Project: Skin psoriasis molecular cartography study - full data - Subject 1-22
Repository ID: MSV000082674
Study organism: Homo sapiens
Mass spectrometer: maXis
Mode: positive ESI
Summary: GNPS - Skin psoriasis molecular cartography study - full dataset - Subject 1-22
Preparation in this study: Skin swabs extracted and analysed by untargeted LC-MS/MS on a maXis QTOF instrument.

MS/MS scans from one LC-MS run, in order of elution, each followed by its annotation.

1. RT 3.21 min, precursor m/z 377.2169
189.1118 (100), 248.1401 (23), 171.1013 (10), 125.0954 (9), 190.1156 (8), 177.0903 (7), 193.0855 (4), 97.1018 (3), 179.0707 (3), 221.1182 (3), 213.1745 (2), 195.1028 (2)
Ion formula C18H33O8+; adduct and structure open. Class: Fatty Acyls.
Peak assignments: 125.0954 = C8H13O+; 171.1013 = C9H15O3+; 177.0903 = C11H13O2+; 189.1118 = C9H17O4+; 193.0855 = C11H13O3+; 248.1401 = C15H20O3+•

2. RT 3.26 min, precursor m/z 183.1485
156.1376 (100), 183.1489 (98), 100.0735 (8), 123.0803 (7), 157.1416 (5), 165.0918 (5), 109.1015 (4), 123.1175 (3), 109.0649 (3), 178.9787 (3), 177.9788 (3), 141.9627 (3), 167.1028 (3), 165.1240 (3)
Ion formula C10H19N2O+; adduct and structure open.
Peak assignments: 109.1015 = C8H13+ (loss of C2H6N2O); 123.0803 = C8H11O+ (loss of C2H8N2); 156.1376 = C9H18NO+ (loss of HCN); 183.1489 = precursor

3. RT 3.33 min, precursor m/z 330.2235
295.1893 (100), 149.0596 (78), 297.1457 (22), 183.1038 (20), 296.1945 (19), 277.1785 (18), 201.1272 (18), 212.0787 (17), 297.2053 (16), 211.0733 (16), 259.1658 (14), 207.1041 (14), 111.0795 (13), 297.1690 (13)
Not annotated.

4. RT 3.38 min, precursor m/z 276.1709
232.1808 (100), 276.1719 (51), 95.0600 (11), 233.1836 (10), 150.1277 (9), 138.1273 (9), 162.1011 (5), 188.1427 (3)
Ion formula C15H22N3O2+; adduct and structure open.
Chance of each structure for C15H21N3O2 [M+H]+: CCCCCc1cccn1C(Cc1cnc[nH]1)C(=O)O (in silico), p=0.12; none of these, p=0.88
Peak assignments: 95.0600 = C5H7N2+; 138.1273 = C9H16N+; 150.1277 = C10H16N+; 232.1808 = C14H22N3+ (loss of CO2); 276.1719 = precursor

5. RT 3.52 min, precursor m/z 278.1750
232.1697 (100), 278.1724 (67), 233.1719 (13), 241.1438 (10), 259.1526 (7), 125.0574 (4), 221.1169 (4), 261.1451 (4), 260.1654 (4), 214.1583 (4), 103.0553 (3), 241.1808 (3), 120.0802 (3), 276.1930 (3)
Likely formula C16H23NO3 ([M+H]+, ion C16H24NO3+).
Peak assignments: 232.1697 = C15H22NO+ (loss of CH2O2); 278.1724 = precursor

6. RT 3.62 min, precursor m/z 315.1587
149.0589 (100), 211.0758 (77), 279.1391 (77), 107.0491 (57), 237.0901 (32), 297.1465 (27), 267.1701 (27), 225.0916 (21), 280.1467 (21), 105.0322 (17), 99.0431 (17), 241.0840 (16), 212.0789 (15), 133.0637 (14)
Ion formula C19H23O4+; adduct and structure open.
Peak assignments: 99.0431 = C5H7O2+; 105.0322 = C7H5O+; 107.0491 = C7H7O+; 133.0637 = C9H9O+; 149.0589 = C9H9O2+; 211.0758 = C14H11O2+; 225.0916 = C15H13O2+ (loss of C4H10O2); 237.0901 = C16H13O2+ (loss of C3H10O2); 241.0840 = C15H13O3+ (loss of C4H10O); 279.1391 = C19H19O2+ (loss of 2 H2O); 280.1467 = C19H20O2+•; 297.1465 = C19H21O3+ (loss of H2O)

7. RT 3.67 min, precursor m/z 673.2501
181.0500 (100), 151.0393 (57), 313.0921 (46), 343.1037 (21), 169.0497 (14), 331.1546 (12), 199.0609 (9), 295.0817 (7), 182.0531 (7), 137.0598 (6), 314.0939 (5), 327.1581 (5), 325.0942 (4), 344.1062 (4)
Ion formula C34H41O14+; adduct and structure open.
Peak assignments: 137.0598 = C8H9O2+; 151.0393 = C8H7O3+; 169.0497 = C8H9O4+; 181.0500 = C9H9O4+; 199.0609 = C9H11O5+; 295.0817 = C14H15O7+; 313.0921 = C14H17O8+; 327.1581 = C20H23O4+; 331.1546 = C19H23O5+; 343.1037 = C15H19O9+

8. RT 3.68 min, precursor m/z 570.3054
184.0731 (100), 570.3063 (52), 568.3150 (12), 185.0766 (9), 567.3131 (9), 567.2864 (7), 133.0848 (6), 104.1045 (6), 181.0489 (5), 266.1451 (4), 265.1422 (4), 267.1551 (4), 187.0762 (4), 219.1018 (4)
No confident match or formula.

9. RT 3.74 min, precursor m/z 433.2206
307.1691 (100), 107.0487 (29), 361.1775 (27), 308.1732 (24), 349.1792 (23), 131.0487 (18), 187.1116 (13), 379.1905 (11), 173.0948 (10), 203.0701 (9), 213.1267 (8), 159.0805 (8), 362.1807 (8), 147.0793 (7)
Likely formula C24H32O7 ([M+H]+, ion C24H33O7+).
Peak assignments: 107.0487 = C7H7O+; 131.0487 = C9H7O+; 147.0793 = C10H11O+; 159.0805 = C11H11O+; 173.0948 = C12H13O+; 187.1116 = C13H15O+; 203.0701 = C12H11O3+; 213.1267 = C15H17O+; 307.1691 = C21H23O2+; 349.1792 = C23H25O3+ (loss of CH8O4); 361.1775 = C24H25O3+ (loss of H8O4); 379.1905 = C24H27O4+ (loss of 3 H2O)

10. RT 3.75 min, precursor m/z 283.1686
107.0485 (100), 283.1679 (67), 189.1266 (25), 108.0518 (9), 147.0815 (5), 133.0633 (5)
Ion formula C19H23O2+; adduct and structure open.
Peak assignments: 107.0485 = C7H7O+; 147.0815 = C10H11O+; 189.1266 = C13H17O+ (loss of C6H6O); 283.1679 = precursor

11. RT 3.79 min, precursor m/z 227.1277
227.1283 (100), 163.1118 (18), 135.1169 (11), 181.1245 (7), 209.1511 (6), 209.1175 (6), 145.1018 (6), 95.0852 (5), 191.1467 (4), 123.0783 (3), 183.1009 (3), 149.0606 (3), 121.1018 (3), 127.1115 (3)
Likely formula C12H18O4 ([M+H]+, ion C12H19O4+).
Peak assignments: 95.0852 = C7H11+; 121.1018 = C9H13+; 127.1115 = C8H15O+; 135.1169 = C10H15+ (loss of C2H4O4); 145.1018 = C11H13+ (loss of CH6O4); 149.0606 = C9H9O2+ (loss of C3H10O2); 163.1118 = C11H15O+ (loss of CH2O2 + H2O); 183.1009 = C10H15O3+ (loss of C2H4O); 209.1175 = C12H17O3+ (loss of H2O); 227.1283 = precursor

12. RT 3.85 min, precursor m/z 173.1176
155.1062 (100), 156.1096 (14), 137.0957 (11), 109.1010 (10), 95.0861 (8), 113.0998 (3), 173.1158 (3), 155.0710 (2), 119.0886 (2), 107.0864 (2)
Likely formula C9H16O3 ([M+H]+, ion C9H17O3+).
Chance of each structure for C9H16O3 [M+H]+: 4-oxononanoic acid, CCCCCC(=O)CCC(=O)O, p=0.20; 6-(2-hydroxybutyl)oxan-2-one, CCC(O)CC1CCCC(=O)O1, p=0.06; none of these, p=0.74
Peak assignments: 95.0861 = C7H11+ (loss of C2H6O3); 109.1010 = C8H13+ (loss of CH2O2 + H2O); 137.0957 = C9H13O+ (loss of 2 H2O); 155.1062 = C9H15O2+ (loss of H2O); 173.1158 = precursor

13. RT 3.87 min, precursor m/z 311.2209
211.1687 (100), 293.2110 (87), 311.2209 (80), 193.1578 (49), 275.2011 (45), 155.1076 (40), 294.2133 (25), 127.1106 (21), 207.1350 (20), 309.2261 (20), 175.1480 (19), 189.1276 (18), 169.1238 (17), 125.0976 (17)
Ion formula C18H31O4+; adduct and structure open.
Peak assignments: 127.1106 = C8H15O+; 155.1076 = C9H15O2+; 175.1480 = C13H19+; 193.1578 = C13H21O+; 211.1687 = C13H23O2+; 275.2011 = C18H27O2+ (loss of 2 H2O); 293.2110 = C18H29O3+ (loss of H2O); 311.2209 = precursor

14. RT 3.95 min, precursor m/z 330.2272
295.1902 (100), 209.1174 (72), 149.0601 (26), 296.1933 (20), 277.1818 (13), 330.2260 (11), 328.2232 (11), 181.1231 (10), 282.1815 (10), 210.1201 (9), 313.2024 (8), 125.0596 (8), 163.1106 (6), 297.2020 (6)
Likely formula C17H28O5 ([M+NH4]+, ion C17H32NO5+).
Peak assignments: 125.0596 = C7H9O2+; 149.0601 = C9H9O2+; 163.1106 = C11H15O+; 181.1231 = C11H17O2+; 295.1902 = C17H27O4+ (loss of H2O + NH3); 313.2024 = C17H29O5+ (loss of NH3); 330.2260 = precursor

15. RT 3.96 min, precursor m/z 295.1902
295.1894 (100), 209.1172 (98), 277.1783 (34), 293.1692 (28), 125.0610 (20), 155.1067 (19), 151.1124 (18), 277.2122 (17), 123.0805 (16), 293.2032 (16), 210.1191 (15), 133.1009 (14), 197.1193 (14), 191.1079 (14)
Ion formula C17H27O4+; adduct and structure open.
Peak assignments: 123.0805 = C8H11O+; 133.1009 = C10H13+; 151.1124 = C10H15O+; 155.1067 = C9H15O2+; 191.1079 = C12H15O2+; 209.1172 = C12H17O3+ (loss of C5H10O); 277.1783 = C17H25O3+ (loss of H2O); 295.1894 = precursor

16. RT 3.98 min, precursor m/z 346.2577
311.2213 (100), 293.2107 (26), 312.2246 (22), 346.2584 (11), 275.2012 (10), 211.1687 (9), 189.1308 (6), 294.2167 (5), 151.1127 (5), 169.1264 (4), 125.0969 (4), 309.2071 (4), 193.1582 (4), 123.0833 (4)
Likely formula C18H32O5 ([M+NH4]+, ion C18H36NO5+).
Peak assignments: 125.0969 = C8H13O+; 151.1127 = C10H15O+; 211.1687 = C13H23O2+; 275.2012 = C18H27O2+ (loss of H9NO3); 293.2107 = C18H29O3+ (loss of 2 H2O + NH3); 311.2213 = C18H31O4+ (loss of H2O + NH3); 346.2584 = precursor

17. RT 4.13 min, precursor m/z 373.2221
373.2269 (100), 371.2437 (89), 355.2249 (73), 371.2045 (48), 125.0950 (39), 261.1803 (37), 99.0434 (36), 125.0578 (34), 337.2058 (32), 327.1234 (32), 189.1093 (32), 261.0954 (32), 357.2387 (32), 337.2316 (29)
Unknown.

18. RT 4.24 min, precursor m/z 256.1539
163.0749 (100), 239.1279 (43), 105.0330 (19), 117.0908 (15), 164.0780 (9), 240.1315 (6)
Ion formula C13H22NO4+; adduct and structure open. Class: Benzene and substituted derivatives.
Peak assignments: 105.0330 = C7H5O+; 117.0908 = C6H13O2+; 163.0749 = C10H11O2+ (loss of C3H11NO2); 239.1279 = C13H19O4+ (loss of NH3)

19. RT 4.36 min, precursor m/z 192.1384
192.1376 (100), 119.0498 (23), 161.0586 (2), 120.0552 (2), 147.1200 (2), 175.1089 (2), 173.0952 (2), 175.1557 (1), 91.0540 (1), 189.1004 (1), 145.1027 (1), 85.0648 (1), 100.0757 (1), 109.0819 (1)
Ion formula C12H18NO+; adduct and structure open. Class: Benzene and substituted derivatives.
Peak assignments: 85.0648 = C5H9O+; 91.0540 = C7H7+; 100.0757 = C5H10NO+ (loss of C7H8); 119.0498 = C8H7O+ (loss of C4H11N); 192.1376 = precursor

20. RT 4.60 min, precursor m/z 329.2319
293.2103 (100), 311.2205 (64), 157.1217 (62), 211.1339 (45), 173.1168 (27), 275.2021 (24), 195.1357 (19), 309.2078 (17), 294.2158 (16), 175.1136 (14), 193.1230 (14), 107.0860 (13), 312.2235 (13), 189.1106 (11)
Likely formula C18H32O5 ([M+H]+, ion C18H33O5+).
Peak assignments: 107.0860 = C8H11+; 157.1217 = C9H17O2+; 173.1168 = C9H17O3+; 189.1106 = C9H17O4+; 211.1339 = C12H19O3+; 275.2021 = C18H27O2+ (loss of 3 H2O); 293.2103 = C18H29O3+ (loss of 2 H2O); 311.2205 = C18H31O4+ (loss of H2O)

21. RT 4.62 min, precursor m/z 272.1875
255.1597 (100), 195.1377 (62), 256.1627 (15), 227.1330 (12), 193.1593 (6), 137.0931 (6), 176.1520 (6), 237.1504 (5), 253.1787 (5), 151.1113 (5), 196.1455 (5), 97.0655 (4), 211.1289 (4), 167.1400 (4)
Likely formula C14H22O4 ([M+NH4]+, ion C14H26NO4+).
Peak assignments: 97.0655 = C6H9O+; 151.1113 = C10H15O+; 193.1593 = C13H21O+ (loss of CH5NO3); 195.1377 = C12H19O2+ (loss of C2H7NO2); 255.1597 = C14H23O4+ (loss of NH3)

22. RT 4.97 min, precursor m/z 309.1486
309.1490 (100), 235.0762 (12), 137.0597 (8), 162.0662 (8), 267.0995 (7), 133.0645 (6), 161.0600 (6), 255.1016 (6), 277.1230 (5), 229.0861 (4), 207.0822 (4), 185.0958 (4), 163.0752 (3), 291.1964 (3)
Ion formula C20H21O3+; adduct and structure open.
Peak assignments: 133.0645 = C9H9O+; 137.0597 = C8H9O2+; 161.0600 = C10H9O2+; 162.0662 = C10H10O2+•; 163.0752 = C10H11O2+; 185.0958 = C13H13O+; 229.0861 = C14H13O3+ (loss of C6H8); 235.0762 = C16H11O2+ (loss of C4H10O); 255.1016 = C16H15O3+ (loss of C4H6); 267.0995 = C17H15O3+ (loss of C3H6); 277.1230 = C19H17O2+ (loss of CH4O); 309.1490 = precursor

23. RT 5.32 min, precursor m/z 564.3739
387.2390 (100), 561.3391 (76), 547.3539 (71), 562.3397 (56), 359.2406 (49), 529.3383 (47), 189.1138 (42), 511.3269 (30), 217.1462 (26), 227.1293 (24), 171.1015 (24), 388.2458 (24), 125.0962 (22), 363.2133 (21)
Ion formula C28H54NO10+; adduct and structure open.
Peak assignments: 125.0962 = C8H13O+; 171.1015 = C9H15O3+; 189.1138 = C12H15NO+•; 217.1462 = C14H19NO+•; 227.1293 = C12H19O4+; 359.2406 = C19H35O6+; 387.2390 = C20H35O7+; 511.3269 = C28H47O8+ (loss of 2 H2O + NH3); 529.3383 = C28H49O9+ (loss of H2O + NH3)

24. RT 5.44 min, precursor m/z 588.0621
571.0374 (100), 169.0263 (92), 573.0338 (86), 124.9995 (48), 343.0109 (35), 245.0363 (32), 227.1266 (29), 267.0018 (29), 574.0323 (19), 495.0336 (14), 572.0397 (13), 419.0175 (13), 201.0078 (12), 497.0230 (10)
No annotation.

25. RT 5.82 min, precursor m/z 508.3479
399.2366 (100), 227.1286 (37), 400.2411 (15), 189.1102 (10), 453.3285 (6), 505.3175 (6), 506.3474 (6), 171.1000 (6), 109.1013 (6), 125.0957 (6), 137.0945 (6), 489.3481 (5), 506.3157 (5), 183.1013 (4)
Unknown.

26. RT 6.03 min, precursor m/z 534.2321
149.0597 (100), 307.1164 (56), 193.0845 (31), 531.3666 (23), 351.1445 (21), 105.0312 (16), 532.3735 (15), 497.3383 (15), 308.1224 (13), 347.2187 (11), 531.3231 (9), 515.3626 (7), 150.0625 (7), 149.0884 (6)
Likely formula C27H32O10 ([M+NH4]+, ion C27H36NO10+). Class: Benzene and substituted derivatives.
Chance of each structure for C27H32O10 [M+NH4]+: O=C(CCCC(=O)OCCOCCOC(=O)c1ccccc1)OCCOCCOC(=O)c1ccccc1 (in silico), p=0.20; none of these, p=0.80
Peak assignments: 149.0597 = C9H9O2+; 193.0845 = C11H13O3+; 307.1164 = C16H19O6+; 347.2187 = C21H31O4+; 351.1445 = C18H23O7+

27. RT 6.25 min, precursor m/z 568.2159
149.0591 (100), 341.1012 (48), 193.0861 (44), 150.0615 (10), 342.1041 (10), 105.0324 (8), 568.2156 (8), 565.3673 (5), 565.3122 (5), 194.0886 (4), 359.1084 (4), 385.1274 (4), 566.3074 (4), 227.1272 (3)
Likely formula C30H30O10 ([M+NH4]+, ion C30H34NO10+). Class: Benzene and substituted derivatives.
Chance of each structure for C30H30O10 [M+NH4]+: O=C(OCCOCCOC(=O)c1ccccc1C(=O)OCCOCCOC(=O)c1ccccc1)c1ccccc1 (in silico), p=0.15; O=C(OCCOCCOC(=O)c1ccc(C(=O)OCCOCCOC(=O)c2ccccc2)cc1)c1ccccc1 (in silico), p=0.06; none of these, p=0.79
Peak assignments: 105.0324 = C7H5O+; 149.0591 = C9H9O2+; 193.0861 = C11H13O3+; 341.1012 = C19H17O6+; 568.2156 = precursor

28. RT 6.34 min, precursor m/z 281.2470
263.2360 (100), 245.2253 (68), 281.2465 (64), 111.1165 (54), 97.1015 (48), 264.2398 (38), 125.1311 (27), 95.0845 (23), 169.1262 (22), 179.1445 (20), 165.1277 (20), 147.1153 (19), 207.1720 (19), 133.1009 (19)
Ion formula C18H33O2+; adduct and structure open. Class: Fatty Acyls.
Peak assignments: 95.0845 = C7H11+; 97.1015 = C7H13+; 111.1165 = C8H15+; 125.1311 = C9H17+; 133.1009 = C10H13+; 165.1277 = C11H17O+; 245.2253 = C18H29+ (loss of 2 H2O); 263.2360 = C18H31O+ (loss of H2O); 281.2465 = precursor

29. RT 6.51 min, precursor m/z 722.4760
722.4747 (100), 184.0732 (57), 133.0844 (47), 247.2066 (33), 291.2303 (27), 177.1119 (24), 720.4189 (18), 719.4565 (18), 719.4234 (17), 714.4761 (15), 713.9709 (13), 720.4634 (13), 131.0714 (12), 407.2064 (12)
[M+H]+ of PC 32:6, C40H68NO8P (rule-based lipid annotation).
Peak assignments: 131.0714 = C6H11O3+; 184.0732 = C5H15NO4P+; 247.2066 = C17H27O+; 291.2303 = C19H31O2+; 722.4747 = precursor

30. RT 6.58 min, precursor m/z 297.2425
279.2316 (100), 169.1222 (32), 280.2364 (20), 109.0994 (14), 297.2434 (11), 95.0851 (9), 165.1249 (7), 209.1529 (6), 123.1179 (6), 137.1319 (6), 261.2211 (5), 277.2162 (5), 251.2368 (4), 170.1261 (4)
Ion formula C18H33O3+; adduct and structure open.
Peak assignments: 95.0851 = C7H11+; 123.1179 = C9H15+; 137.1319 = C10H17+; 169.1222 = C10H17O2+; 209.1529 = C13H21O2+ (loss of C5H12O); 251.2368 = C17H31O+ (loss of CH2O2); 261.2211 = C18H29O+ (loss of 2 H2O); 279.2316 = C18H31O2+ (loss of H2O); 297.2434 = precursor

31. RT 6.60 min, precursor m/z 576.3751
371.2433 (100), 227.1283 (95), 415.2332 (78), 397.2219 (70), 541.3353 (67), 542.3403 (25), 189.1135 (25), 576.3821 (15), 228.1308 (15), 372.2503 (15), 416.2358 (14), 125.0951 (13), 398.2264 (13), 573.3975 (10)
Ion formula C29H54NO10+; adduct and structure open. Class: Glycerolipids.
Peak assignments: 125.0951 = C8H13O+; 189.1135 = C12H15NO+•; 227.1283 = C12H19O4+; 371.2433 = C20H35O6+; 415.2332 = C21H35O8+; 541.3353 = C29H49O9+ (loss of H2O + NH3)

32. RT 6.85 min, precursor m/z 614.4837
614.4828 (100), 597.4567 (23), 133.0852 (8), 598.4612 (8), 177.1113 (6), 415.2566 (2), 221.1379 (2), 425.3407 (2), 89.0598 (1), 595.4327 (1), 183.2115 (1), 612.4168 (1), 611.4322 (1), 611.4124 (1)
Likely formula C31H64O10 ([M+NH4]+, ion C31H68NO10+). Class: Organooxygen compounds.
Chance of each structure for C31H64O10 [M+NH4]+: CCCCCCCCCCCCCOCCOCCOCCOCCOCCOCCOCCOCCOCCO, p=0.30; CC(C)CCCCCCCCCCOCCOCCOCCOCCOCCOCCOCCOCCOCCO, p=0.07; CCCCCCCCCCC(C)COCCOCCOCCOCCOCCOCCOCCOCCOCCO, p=0.05; none of these, p=0.58
Peak assignments: 89.0598 = C4H9O2+; 133.0852 = C6H13O3+; 177.1113 = C8H17O4+; 183.2115 = C13H27+; 221.1379 = C10H21O5+; 415.2566 = C18H39O10+; 597.4567 = C31H65O10+ (loss of NH3); 614.4828 = precursor

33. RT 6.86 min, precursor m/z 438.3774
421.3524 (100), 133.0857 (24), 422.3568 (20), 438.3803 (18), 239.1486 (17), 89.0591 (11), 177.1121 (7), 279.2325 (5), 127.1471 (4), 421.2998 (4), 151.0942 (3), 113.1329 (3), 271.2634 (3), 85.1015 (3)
Likely formula C23H48O6 ([M+NH4]+, ion C23H52NO6+). Class: Organooxygen compounds.
Chance of each structure for C23H48O6 [M+NH4]+: 2-[2-[2-[2-(2-tridecoxyethoxy)ethoxy]ethoxy]ethoxy]ethanol, CCCCCCCCCCCCCOCCOCCOCCOCCOCCO, p=0.37; CCCCCCCCCCC(C)COCCOCCOCCOCCOCCO (in silico), p=0.03; none of these, p=0.60
Peak assignments: 127.1471 = C9H19+; 239.1486 = C10H23O6+; 421.3524 = C23H49O6+ (loss of NH3); 438.3803 = precursor
